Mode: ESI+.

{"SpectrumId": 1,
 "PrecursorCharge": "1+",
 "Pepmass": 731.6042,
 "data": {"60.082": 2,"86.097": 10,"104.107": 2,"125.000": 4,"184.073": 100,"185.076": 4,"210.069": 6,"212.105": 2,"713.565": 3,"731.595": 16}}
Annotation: Level 3: SM 36:1;O2 | C41H83N2O6P | [M+H]+. Sum composition; the individual chains are not resolved. Retention time: 1050 s.
Annotated peaks: 86.097 = C5H12N+

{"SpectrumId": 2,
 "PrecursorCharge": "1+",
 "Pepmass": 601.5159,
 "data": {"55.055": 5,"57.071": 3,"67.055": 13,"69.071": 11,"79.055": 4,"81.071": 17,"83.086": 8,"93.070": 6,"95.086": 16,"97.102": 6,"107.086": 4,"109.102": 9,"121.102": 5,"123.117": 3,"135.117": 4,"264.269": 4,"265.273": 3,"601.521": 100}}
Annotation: C39H69O4+; most likely C39H70O5 as [M+H-H2O]+. No structure assigned. Likely class: Glycerolipids. (p = 0.90). Retention time: 1060 s.
Annotated peaks: 601.521 = C39H69O4+ (precursor) | 135.117 = C10H15+ | 123.117 = C9H15+ | 121.102 = C9H13+ | 109.102 = C8H13+ | 107.086 = C8H11+ | 97.102 = C7H13+ | 95.086 = C7H11+ | 93.070 = C7H9+ | 83.086 = C6H11+ | 81.071 = C6H9+ | 79.055 = C6H7+ | 69.071 = C5H9+ | 67.055 = C5H7+ | 57.071 = C4H9+ | 55.055 = C4H7+

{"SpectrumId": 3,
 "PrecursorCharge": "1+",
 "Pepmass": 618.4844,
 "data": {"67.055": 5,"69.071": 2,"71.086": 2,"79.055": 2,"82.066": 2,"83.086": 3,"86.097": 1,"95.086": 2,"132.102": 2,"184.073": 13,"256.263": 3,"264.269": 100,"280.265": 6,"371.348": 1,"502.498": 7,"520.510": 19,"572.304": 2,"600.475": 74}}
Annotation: C34H69NO6P+; most likely C34H68NO6P as [M+H]+. No structure assigned. Likely class: Sphingolipids. (p = 0.95). Retention time: 1062 s.
Annotated peaks: 600.475 = C34H67NO5P+ | 520.510 = C34H66NO2+ | 280.265 = C18H34NO+ | 264.269 = C18H34N+ | 67.055 = C5H7+

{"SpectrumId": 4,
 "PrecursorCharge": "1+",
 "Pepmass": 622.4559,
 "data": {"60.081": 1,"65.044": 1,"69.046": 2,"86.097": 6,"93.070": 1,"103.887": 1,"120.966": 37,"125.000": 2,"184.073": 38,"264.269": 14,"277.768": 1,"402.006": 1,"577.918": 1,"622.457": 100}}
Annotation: Ion formula C34H66NNaO5P+; adduct and structure open. This ion alone may not settle the call. (p = 0.91). Retention time: 1007 s.
Annotated peaks: 622.457 = C34H66NNaO5P+ (precursor) | 264.269 = C18H34N+ | 86.097 = C5H12N+

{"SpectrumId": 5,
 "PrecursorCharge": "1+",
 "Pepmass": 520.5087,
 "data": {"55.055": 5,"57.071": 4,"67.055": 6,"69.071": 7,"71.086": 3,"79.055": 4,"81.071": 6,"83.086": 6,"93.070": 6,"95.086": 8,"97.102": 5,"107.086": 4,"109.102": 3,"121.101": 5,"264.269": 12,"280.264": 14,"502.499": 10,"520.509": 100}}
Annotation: Cer 18:1;O2/16:0, C34H67NO3, [M+H-H2O]+; ceramide by its class-specific fragments. Retention time: 1006 s.
Annotated peaks: 520.509 = C34H66NO2+ (precursor) | 502.499 = C34H64NO+ | 280.264 = C18H34NO+ | 264.269 = C18H34N+ | 121.101 = C9H13+ | 109.102 = C8H13+ | 107.086 = C8H11+ | 97.102 = C7H13+ | 95.086 = C7H11+ | 93.070 = C7H9+ | 83.086 = C6H11+ | 81.071 = C6H9+ | 79.055 = C6H7+ | 71.086 = C5H11+ | 69.071 = C5H9+ | 67.055 = C5H7+ | 57.071 = C4H9+ | 55.055 = C4H7+

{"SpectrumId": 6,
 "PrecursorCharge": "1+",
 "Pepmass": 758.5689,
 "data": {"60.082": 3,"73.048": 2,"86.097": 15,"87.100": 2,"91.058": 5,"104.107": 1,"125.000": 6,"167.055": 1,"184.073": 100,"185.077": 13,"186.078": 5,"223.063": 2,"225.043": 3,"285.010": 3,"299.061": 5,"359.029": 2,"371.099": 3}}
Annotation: Fragments are those of a phosphatidylcholine. Mass fits PC 34:2, C42H80NO8P, as [M+H]+. Retention time: 1052 s.
Annotated peaks: 86.097 = C5H12N+

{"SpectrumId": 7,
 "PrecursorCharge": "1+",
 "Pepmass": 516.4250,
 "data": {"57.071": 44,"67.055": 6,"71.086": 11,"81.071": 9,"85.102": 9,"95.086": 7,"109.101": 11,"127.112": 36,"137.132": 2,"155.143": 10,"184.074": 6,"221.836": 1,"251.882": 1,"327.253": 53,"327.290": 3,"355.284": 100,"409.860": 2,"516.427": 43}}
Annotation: C29H58NO6+; most likely C29H54O6 as [M+NH4]+. No structure assigned. Likely class: Glycerolipids. (p = 0.99). Retention time: 994 s.
Annotated peaks: 516.427 = C29H58NO6+ (precursor) | 355.284 = C21H39O4+ | 155.143 = C10H19O+ | 127.112 = C8H15O+ | 109.101 = C8H13+ | 95.086 = C7H11+ | 85.102 = C6H13+ | 81.071 = C6H9+ | 71.086 = C5H11+ | 67.055 = C5H7+ | 57.071 = C4H9+

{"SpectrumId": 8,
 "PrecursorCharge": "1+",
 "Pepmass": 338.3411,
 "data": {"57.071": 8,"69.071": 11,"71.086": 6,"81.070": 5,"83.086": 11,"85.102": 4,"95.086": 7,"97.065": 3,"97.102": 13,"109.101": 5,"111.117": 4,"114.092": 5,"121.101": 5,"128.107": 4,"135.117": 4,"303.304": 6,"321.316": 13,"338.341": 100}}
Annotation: [M+H]+ of FA 22:1 amide, C22H43NO; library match, given at the level the spectrum supports. (fatty acid amide). Retention time: 993 s.
Annotated peaks: 338.341 = C22H44NO+ (precursor) | 321.316 = C22H41O+ | 135.117 = C10H15+ | 128.107 = C7H14NO+ | 121.101 = C9H13+ | 114.092 = C6H12NO+ | 111.117 = C8H15+ | 109.101 = C8H13+ | 97.102 = C7H13+ | 97.065 = C6H9O+ | 95.086 = C7H11+ | 85.102 = C6H13+ | 83.086 = C6H11+ | 81.070 = C6H9+ | 71.086 = C5H11+ | 69.071 = C5H9+ | 57.071 = C4H9+

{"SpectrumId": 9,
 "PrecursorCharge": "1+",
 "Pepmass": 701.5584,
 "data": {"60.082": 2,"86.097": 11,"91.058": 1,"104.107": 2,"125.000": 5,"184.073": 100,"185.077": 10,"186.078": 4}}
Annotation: [M+H]+ of SM 34:2;O2, C39H77N2O6P (rule-based lipid annotation). Only the total of carbons and double bonds is known. Retention time: 1020 s.
Annotated peaks: 86.097 = C5H12N+

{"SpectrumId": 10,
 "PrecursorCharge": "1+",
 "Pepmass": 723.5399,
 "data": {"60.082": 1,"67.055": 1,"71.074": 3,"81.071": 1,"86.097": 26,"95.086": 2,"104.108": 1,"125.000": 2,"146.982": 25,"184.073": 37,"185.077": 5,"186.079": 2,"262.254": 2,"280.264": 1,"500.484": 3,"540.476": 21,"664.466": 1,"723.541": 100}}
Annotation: Ion formula C39H77N2NaO6P+; adduct and structure open. Likely class: Sphingolipids. (p = 0.99). Retention time: 1012 s.
Annotated peaks: 723.541 = C39H77N2NaO6P+ (precursor) | 540.476 = C34H63NNaO2+ | 262.254 = C18H32N+ | 146.982 = C2H5NaO4P+ | 95.086 = C7H11+ | 86.097 = C5H12N+

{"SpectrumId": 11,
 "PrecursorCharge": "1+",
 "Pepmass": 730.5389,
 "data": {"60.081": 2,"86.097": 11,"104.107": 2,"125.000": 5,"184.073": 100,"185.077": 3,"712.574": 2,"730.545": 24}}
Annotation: Fragments are those of a phosphatidylcholine. Mass fits PC 32:2, C40H76NO8P, as [M+H]+. Retention time: 997 s.
Annotated peaks: 730.545 = C40H77NO8P+ (precursor) | 86.097 = C5H12N+

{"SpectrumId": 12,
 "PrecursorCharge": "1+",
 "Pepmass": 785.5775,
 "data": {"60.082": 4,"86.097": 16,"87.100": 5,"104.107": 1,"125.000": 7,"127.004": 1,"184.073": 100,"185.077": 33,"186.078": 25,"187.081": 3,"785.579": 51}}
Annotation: No annotation. Retention time: 1023 s.

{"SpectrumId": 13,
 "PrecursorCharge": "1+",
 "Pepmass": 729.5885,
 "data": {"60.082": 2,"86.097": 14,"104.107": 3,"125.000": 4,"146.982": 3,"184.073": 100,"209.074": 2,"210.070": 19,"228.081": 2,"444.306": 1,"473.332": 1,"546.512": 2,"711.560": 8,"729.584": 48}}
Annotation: C41H82N2O6P+; most likely C41H81N2O6P as [M+H]+. No structure assigned. Likely class: Sphingolipids. (p = 0.94). Retention time: 1059 s.
Annotated peaks: 86.097 = C5H12N+

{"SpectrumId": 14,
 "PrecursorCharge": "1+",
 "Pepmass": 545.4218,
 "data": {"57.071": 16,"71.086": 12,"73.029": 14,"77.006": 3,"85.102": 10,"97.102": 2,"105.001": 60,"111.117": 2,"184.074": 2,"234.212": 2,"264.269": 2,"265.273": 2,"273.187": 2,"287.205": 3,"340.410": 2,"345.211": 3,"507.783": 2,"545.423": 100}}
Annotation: C31H61O5S+; most likely C31H60O5S as [M+H]+. No structure assigned. Likely class: Carboxylic acids and derivatives. (p = 0.93). Retention time: 1027 s.
Annotated peaks: 545.423 = C31H61O5S+ (precursor) | 345.211 = C18H33O4S+ | 287.205 = C16H31O2S+ | 273.187 = C18H25O2+ | 105.001 = C3H5O2S+ | 85.102 = C6H13+ | 77.006 = C2H5OS+ | 73.029 = C3H5O2+ | 71.086 = C5H11+ | 57.071 = C4H9+

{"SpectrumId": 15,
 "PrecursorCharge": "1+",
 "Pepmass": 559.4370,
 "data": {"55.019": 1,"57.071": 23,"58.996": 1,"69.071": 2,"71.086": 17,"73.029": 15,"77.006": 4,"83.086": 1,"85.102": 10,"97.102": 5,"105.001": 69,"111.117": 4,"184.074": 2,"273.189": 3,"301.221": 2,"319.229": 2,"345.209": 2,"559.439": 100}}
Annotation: Ion formula C32H63O5S+; adduct and structure open. Likely class: Carboxylic acids and derivatives. (p = 0.93). Retention time: 1055 s.
Annotated peaks: 559.439 = C32H63O5S+ (precursor) | 273.189 = C15H29O2S+ | 111.117 = C8H15+ | 105.001 = C3H5O2S+ | 97.102 = C7H13+ | 85.102 = C6H13+ | 77.006 = C2H5OS+ | 73.029 = C3H5O2+ | 71.086 = C5H11+ | 57.071 = C4H9+

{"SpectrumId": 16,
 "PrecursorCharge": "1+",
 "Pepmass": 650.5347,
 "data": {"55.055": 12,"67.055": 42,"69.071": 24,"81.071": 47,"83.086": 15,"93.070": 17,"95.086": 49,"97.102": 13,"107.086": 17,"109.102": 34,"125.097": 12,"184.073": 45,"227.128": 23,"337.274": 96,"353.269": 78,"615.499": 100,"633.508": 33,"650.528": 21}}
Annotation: Ion C39H72NO6+; neutral C39H68O6, RDBE 6; structure open. Retention time: 1010 s.
Annotated peaks: 615.499 = C39H67O5+ | 353.269 = C21H37O4+ | 337.274 = C21H37O3+ | 125.097 = C8H13O+ | 109.102 = C8H13+ | 107.086 = C8H11+ | 97.102 = C7H13+ | 95.086 = C7H11+ | 93.070 = C7H9+ | 83.086 = C6H11+ | 81.071 = C6H9+ | 69.071 = C5H9+ | 67.055 = C5H7+ | 55.055 = C4H7+

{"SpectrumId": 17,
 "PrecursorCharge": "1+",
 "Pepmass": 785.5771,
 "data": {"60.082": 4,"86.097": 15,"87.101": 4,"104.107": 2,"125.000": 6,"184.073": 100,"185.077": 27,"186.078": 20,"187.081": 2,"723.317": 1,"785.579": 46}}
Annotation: Not annotated. Retention time: 1033 s.

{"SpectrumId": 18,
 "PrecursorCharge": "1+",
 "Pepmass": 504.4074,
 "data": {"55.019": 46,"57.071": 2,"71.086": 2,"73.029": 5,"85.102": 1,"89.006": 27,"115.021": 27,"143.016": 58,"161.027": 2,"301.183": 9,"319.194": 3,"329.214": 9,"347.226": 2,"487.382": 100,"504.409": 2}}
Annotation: Ion formula C28H58NO4S+; adduct and structure open. This ion alone may not settle the call. (p = 0.93). Retention time: 1060 s.
Annotated peaks: 504.409 = C28H58NO4S+ (precursor) | 487.382 = C28H55O4S+ | 143.016 = C6H7O2S+ | 115.021 = C5H7OS+ | 89.006 = C3H5OS+ | 73.029 = C3H5O2+ | 55.019 = C3H3O+

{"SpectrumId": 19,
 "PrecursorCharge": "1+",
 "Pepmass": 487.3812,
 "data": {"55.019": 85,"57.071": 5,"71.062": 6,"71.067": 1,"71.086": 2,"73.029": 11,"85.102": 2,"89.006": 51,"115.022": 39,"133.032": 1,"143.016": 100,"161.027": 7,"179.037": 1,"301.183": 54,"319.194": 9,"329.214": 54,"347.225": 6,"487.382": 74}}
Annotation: C28H55O4S+; most likely C28H54O4S as [M+H]+. No structure assigned. Likely class: Carboxylic acids and derivatives. (p = 0.99). Retention time: 1058 s.
Structure candidates for C28H54O4S [M+H]+, most likely first: CCCCCCCCCCCCOC(=O)CCSCCC(=O)OCCCCCCCCCC (in silico) 0.13 | butyl 3-(3-octadecoxy-3-oxopropyl)sulfanylpropanoate, CCCCCCCCCCCCCCCCCCOC(=O)CCSCCC(=O)OCCCC 0.06 | other 0.81
Annotated peaks: 487.382 = C28H55O4S+ (precursor) | 347.225 = C18H35O4S+ | 319.194 = C16H31O4S+ | 161.027 = C6H9O3S+ | 143.016 = C6H7O2S+ | 115.022 = C5H7OS+ | 89.006 = C3H5OS+ | 73.029 = C3H5O2+ | 57.071 = C4H9+ | 55.019 = C3H3O+

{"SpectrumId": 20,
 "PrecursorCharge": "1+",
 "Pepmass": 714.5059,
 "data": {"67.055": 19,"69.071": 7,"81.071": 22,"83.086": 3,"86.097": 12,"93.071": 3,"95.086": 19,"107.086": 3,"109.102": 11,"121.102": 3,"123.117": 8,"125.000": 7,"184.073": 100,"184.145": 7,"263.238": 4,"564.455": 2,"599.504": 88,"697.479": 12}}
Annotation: The ion is best explained as C39H73NO8P+. Retention time: 997 s.
Annotated peaks: 123.117 = C9H15+ | 109.102 = C8H13+ | 95.086 = C7H11+ | 86.097 = C5H12N+ | 81.071 = C6H9+ | 69.071 = C5H9+ | 67.055 = C5H7+

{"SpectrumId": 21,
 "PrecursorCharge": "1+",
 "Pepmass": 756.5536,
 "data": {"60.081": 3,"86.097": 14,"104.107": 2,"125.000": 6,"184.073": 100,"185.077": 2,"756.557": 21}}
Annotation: [M+H]+ of PC 34:3, C42H78NO8P (rule-based lipid annotation). Retention time: 1002 s.
Annotated peaks: 756.557 = C42H79NO8P+ (precursor) | 86.097 = C5H12N+

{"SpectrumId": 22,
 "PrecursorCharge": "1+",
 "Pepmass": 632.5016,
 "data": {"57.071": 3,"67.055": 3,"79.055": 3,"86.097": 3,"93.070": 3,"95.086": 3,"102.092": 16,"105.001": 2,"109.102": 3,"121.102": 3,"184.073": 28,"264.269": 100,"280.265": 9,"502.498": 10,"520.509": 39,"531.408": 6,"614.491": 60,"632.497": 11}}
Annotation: C35H71NO6P+; most likely C35H70NO6P as [M+H]+. No structure assigned. (p = 0.95). Retention time: 1000 s.
Structure candidates for C35H70NO6P [M+H]+, most likely first: CCCCCCCCCCCCCC=CC(O)C(COP(=O)(O)OC)NC(=O)CCCCCCCCCCCCCCC 0.44 | CCCCCCCCCCCCCC=CC(OC)C(COP(=O)(O)O)NC(=O)CCCCCCCCCCCCCCC 0.06 | other 0.50
Annotated peaks: 632.497 = C35H71NO6P+ (precursor) | 520.509 = C34H66NO2+ | 280.265 = C18H34NO+ | 264.269 = C18H34N+ | 102.092 = C5H12NO+

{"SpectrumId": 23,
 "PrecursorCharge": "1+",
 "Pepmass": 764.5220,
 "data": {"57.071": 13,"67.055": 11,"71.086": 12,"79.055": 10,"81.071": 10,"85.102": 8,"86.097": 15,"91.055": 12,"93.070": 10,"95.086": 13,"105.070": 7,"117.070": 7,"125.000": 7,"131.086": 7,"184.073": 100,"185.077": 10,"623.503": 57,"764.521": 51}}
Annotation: Ion formula C43H75NO8P+; adduct and structure open. Likely class: Glycerophospholipids. (p = 1.00). Retention time: 1048 s.
Annotated peaks: 764.521 = C43H75NO8P+ (precursor) | 131.086 = C10H11+ | 117.070 = C9H9+ | 105.070 = C8H9+ | 95.086 = C7H11+ | 93.070 = C7H9+ | 91.055 = C7H7+ | 86.097 = C5H12N+ | 85.102 = C6H13+ | 81.071 = C6H9+ | 79.055 = C6H7+ | 71.086 = C5H11+ | 67.055 = C5H7+ | 57.071 = C4H9+

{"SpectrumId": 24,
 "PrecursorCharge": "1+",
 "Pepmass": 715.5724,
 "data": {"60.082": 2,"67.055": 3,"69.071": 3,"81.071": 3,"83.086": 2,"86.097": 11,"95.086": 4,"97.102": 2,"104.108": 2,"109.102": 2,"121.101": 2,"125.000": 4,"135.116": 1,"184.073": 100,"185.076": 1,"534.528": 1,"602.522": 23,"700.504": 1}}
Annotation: Fragments are those of a sphingomyelin. Mass fits SM 35:2;O2, C40H79N2O6P, as [M+H]+. Retention time: 1058 s.
Annotated peaks: 86.097 = C5H12N+

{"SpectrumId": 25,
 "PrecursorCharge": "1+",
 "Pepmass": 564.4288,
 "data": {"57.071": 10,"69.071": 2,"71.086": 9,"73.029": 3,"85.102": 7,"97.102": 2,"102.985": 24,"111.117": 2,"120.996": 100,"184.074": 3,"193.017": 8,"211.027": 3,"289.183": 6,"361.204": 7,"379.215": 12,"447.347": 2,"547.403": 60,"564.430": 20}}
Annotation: C30H62NO6S+; most likely C30H58O6S as [M+NH4]+. No structure assigned. Likely class: Carboxylic acids and derivatives. (p = 0.97). Retention time: 1001 s.
Structure candidates for C30H58O6S [M+NH4]+, most likely first: Propanoic acid, 3,3'-sulfonylbis-, didodecyl ester, CCCCCCCCCCCCOC(=O)CCS(=O)(=O)CCC(=O)OCCCCCCCCCCCC 0.50 | CC(C)CCCCCCCCCOC(=O)CCS(=O)(=O)CCC(=O)OCCCCCCCCCC(C)C (in silico) 0.04 | other 0.46
Annotated peaks: 564.430 = C30H62NO6S+ (precursor) | 379.215 = C18H35O6S+ | 120.996 = C3H5O3S+ | 102.985 = C3H3O2S+ | 85.102 = C6H13+ | 71.086 = C5H11+ | 57.071 = C4H9+

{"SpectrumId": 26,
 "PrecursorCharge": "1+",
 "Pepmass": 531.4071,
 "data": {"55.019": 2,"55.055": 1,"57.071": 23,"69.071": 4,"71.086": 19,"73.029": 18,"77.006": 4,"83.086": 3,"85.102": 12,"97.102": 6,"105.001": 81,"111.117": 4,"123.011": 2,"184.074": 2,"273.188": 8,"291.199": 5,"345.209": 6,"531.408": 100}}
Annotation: C30H58O5S, [M+H]+: C(O)(CCCCC)CCCCCCOC(=O)CCSCCC(=O)OCCCCCCCCCCCC or an isomer (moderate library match). The spectrum does not place double bonds or branches. Compound class: Organic acids and derivatives / Carboxylic acids and derivatives. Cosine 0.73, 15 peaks. Retention time: 993 s.
Annotated peaks: 531.408 = C30H59O5S+ (precursor) | 273.188 = C15H29O2S+ | 123.011 = C3H7O3S+ | 111.117 = C8H15+ | 105.001 = C3H5O2S+ | 97.102 = C7H13+ | 85.102 = C6H13+ | 83.086 = C6H11+ | 77.006 = C2H5OS+ | 73.029 = C3H5O2+ | 71.086 = C5H11+

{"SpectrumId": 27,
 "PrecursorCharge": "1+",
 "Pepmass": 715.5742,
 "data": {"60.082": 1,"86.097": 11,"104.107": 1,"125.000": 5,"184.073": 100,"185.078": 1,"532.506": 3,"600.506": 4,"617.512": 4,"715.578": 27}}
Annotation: Fragments are those of a sphingomyelin. Mass fits SM 35:2;O2, C40H79N2O6P, as [M+H]+. Retention time: 1027 s.
Annotated peaks: 715.578 = C40H80N2O6P+ (precursor) | 86.097 = C5H12N+

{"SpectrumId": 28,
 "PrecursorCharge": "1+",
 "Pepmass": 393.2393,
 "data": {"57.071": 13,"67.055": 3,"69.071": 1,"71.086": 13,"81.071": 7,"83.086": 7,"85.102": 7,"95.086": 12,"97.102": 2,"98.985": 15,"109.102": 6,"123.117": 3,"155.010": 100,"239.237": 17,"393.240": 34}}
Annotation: Ion formula C19H38O6P+; adduct and structure open. Likely class: Glycerophospholipids. (p = 1.00). Retention time: 994 s.
Structure candidates for C19H37O6P [M+H]+, most likely first: CPA(16:0/0:0), CCCCCCCCCCCCCCCC(=O)OCC1COP(=O)(O)O1 0.30 | other 0.70
Annotated peaks: 393.240 = C19H38O6P+ (precursor) | 155.010 = C3H8O5P+ | 109.102 = C8H13+ | 98.985 = H4O4P+ | 95.086 = C7H11+ | 85.102 = C6H13+ | 83.086 = C6H11+ | 81.071 = C6H9+ | 71.086 = C5H11+ | 57.071 = C4H9+

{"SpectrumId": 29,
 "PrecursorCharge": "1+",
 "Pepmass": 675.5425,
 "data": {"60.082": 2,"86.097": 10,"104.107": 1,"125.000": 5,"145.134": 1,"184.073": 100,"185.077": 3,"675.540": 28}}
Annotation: sphingomyelin; SM 32:1;O2; C37H75N2O6P; [M+H]+. Retention time: 998 s.
Annotated peaks: 675.540 = C37H76N2O6P+ (precursor) | 86.097 = C5H12N+

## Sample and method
MS platform: Q Exactive
Preparation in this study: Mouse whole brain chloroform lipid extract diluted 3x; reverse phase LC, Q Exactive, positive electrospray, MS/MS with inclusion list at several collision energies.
Study design: LC-MS/MS data from mouse whole brain lipid extracts and lipid standard mixes were acquired to support FDR-controlled metabolite annotation for imaging mass spectrometry. The runs differ mainly in collision energy and sample type (brain extract vs standard mix).
Material: lipid standard mix
Method: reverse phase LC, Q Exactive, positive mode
Run type: standard
Title: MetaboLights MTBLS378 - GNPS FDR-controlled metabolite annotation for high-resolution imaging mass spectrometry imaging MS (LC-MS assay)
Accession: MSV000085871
